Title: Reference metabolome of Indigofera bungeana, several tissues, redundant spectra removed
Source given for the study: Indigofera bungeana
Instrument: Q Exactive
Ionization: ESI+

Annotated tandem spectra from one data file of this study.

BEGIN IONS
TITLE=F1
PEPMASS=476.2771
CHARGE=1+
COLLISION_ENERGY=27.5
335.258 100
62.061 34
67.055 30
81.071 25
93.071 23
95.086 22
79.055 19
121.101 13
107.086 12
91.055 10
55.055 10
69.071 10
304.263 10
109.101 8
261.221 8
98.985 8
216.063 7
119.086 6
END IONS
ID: LPE 18:3, C23H42NO7P, [M+H]+; lysophosphatidylethanolamine by its class-specific fragments.
Peaks: m/z 55.055 C4H7+; m/z 62.061 C2H8NO+; m/z 67.055 C5H7+; m/z 69.071 C5H9+; m/z 79.055 C6H7+; m/z 81.071 C6H9+; m/z 91.055 C7H7+; m/z 93.071 C7H9+; m/z 95.086 C7H11+; m/z 98.985 H4O4P+; m/z 107.086 C8H11+; m/z 109.101 C8H13+; m/z 119.086 C9H11+; m/z 121.101 C9H13+; m/z 216.063 C5H15NO6P+; m/z 261.221 C18H29O+; m/z 304.263 C20H34NO+; m/z 335.258 C21H35O3+

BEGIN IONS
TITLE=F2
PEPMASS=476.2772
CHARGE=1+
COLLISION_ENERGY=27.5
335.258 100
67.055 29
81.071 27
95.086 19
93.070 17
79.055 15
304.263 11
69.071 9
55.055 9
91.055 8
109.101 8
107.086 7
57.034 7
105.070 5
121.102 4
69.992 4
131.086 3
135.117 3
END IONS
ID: lysophosphatidylethanolamine; LPE 18:3; C23H42NO7P; [M+H]+.
Peaks: m/z 55.055 C4H7+; m/z 57.034 C3H5O+; m/z 67.055 C5H7+; m/z 69.071 C5H9+; m/z 79.055 C6H7+; m/z 81.071 C6H9+; m/z 91.055 C7H7+; m/z 93.070 C7H9+; m/z 95.086 C7H11+; m/z 105.070 C8H9+; m/z 107.086 C8H11+; m/z 109.101 C8H13+; m/z 121.102 C9H13+; m/z 304.263 C20H34NO+; m/z 335.258 C21H35O3+

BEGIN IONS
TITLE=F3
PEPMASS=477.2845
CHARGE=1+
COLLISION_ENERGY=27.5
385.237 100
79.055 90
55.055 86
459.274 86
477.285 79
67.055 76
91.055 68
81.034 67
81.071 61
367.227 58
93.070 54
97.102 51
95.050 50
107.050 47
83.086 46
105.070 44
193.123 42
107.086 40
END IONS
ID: The ion is C27H41O7+. Estimated probability 0.95.
Peaks: m/z 55.055 C4H7+; m/z 67.055 C5H7+; m/z 79.055 C6H7+; m/z 81.034 C5H5O+; m/z 81.071 C6H9+; m/z 83.086 C6H11+; m/z 91.055 C7H7+; m/z 93.070 C7H9+; m/z 95.050 C6H7O+; m/z 97.102 C7H13+; m/z 105.070 C8H9+; m/z 107.050 C7H7O+; m/z 107.086 C8H11+; m/z 193.123 C12H17O2+; m/z 367.227 C24H31O3+; m/z 385.237 C24H33O4+; m/z 459.274 C27H39O6+; m/z 477.285 C27H41O7+ (precursor)

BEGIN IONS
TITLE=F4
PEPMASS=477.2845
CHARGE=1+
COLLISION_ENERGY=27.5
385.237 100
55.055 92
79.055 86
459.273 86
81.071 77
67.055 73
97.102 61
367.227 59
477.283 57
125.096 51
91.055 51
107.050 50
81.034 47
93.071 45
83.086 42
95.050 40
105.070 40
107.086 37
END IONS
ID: The ion is C27H41O7+. Estimated probability 0.95.
Peaks: m/z 55.055 C4H7+; m/z 67.055 C5H7+; m/z 79.055 C6H7+; m/z 81.034 C5H5O+; m/z 81.071 C6H9+; m/z 83.086 C6H11+; m/z 91.055 C7H7+; m/z 93.071 C7H9+; m/z 95.050 C6H7O+; m/z 97.102 C7H13+; m/z 105.070 C8H9+; m/z 107.050 C7H7O+; m/z 107.086 C8H11+; m/z 125.096 C8H13O+; m/z 367.227 C24H31O3+; m/z 385.237 C24H33O4+; m/z 459.273 C27H39O6+; m/z 477.283 C27H41O7+ (precursor)

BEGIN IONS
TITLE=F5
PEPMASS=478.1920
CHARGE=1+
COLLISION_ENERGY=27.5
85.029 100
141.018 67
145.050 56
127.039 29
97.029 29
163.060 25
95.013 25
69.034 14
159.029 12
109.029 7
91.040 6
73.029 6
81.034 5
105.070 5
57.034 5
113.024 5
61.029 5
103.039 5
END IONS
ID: Ion C20H32NO12+, likely [M+NH4]+ of C20H28O12; structure open. Class: Organooxygen compounds. Estimated probability 0.98.
Peaks: m/z 57.034 C3H5O+; m/z 61.029 C2H5O2+; m/z 69.034 C4H5O+; m/z 73.029 C3H5O2+; m/z 81.034 C5H5O+; m/z 85.029 C4H5O2+; m/z 91.040 C3H7O3+; m/z 95.013 C5H3O2+; m/z 97.029 C5H5O2+; m/z 103.039 C4H7O3+; m/z 105.070 C8H9+; m/z 109.029 C6H5O2+; m/z 113.024 C5H5O3+; m/z 127.039 C6H7O3+; m/z 141.018 C6H5O4+; m/z 145.050 C6H9O4+; m/z 159.029 C6H7O5+; m/z 163.060 C6H11O5+

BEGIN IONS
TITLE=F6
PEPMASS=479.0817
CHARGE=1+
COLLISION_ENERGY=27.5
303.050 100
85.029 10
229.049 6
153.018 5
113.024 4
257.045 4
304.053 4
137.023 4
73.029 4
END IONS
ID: C21H18O13, seen as [M+H]+. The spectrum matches Quercetin-3-O-glucuronide, O=C(O)C1OC(Oc2c(-c3ccc(O)c(O)c3)oc3cc(O)cc(O)c3c2=O)C(O)C(O)C1O (MSI level 2). Regioisomers cannot be ruled out by MS2. Belongs to Flavonoids.
Peaks: m/z 73.029 C3H5O2+; m/z 85.029 C4H5O2+; m/z 113.024 C5H5O3+; m/z 137.023 C7H5O3+; m/z 153.018 C7H5O4+; m/z 229.049 C13H9O4+; m/z 257.045 C14H9O5+; m/z 303.050 C15H11O7+

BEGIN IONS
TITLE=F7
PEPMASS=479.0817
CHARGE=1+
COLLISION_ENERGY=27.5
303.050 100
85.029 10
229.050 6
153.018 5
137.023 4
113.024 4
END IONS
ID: Quercetin-3-O-glucuronide, C21H18O13, [M+H]+, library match (level 2). SMILES O=C(O)C1OC(Oc2c(-c3ccc(O)c(O)c3)oc3cc(O)cc(O)c3c2=O)C(O)C(O)C1O Stereochemistry is not determined. Belongs to Flavonoids.
Peaks: m/z 85.029 C4H5O2+; m/z 113.024 C5H5O3+; m/z 137.023 C7H5O3+; m/z 153.018 C7H5O4+; m/z 229.050 C13H9O4+; m/z 303.050 C15H11O7+

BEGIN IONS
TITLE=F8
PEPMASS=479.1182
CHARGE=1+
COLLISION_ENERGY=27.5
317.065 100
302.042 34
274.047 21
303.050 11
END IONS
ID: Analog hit: methoxy-myricetin-3-O-hexoside | COc1c(O)cc(-c2oc3cc(O)cc(O)c3c(=O)c2OC2OC(CO)C(O)C(O)C2O)cc1O | [M+H]+ | delta -15.9949 | -O. Ion C22H23O12+, neutral C22H22O12. Probably one oxygen fewer (a deoxy form); the site is not known. Treat the relationship as a lead only.
Peaks: m/z 274.047 C14H10O6+•; m/z 302.042 C15H10O7+•; m/z 303.050 C15H11O7+; m/z 317.065 C16H13O7+
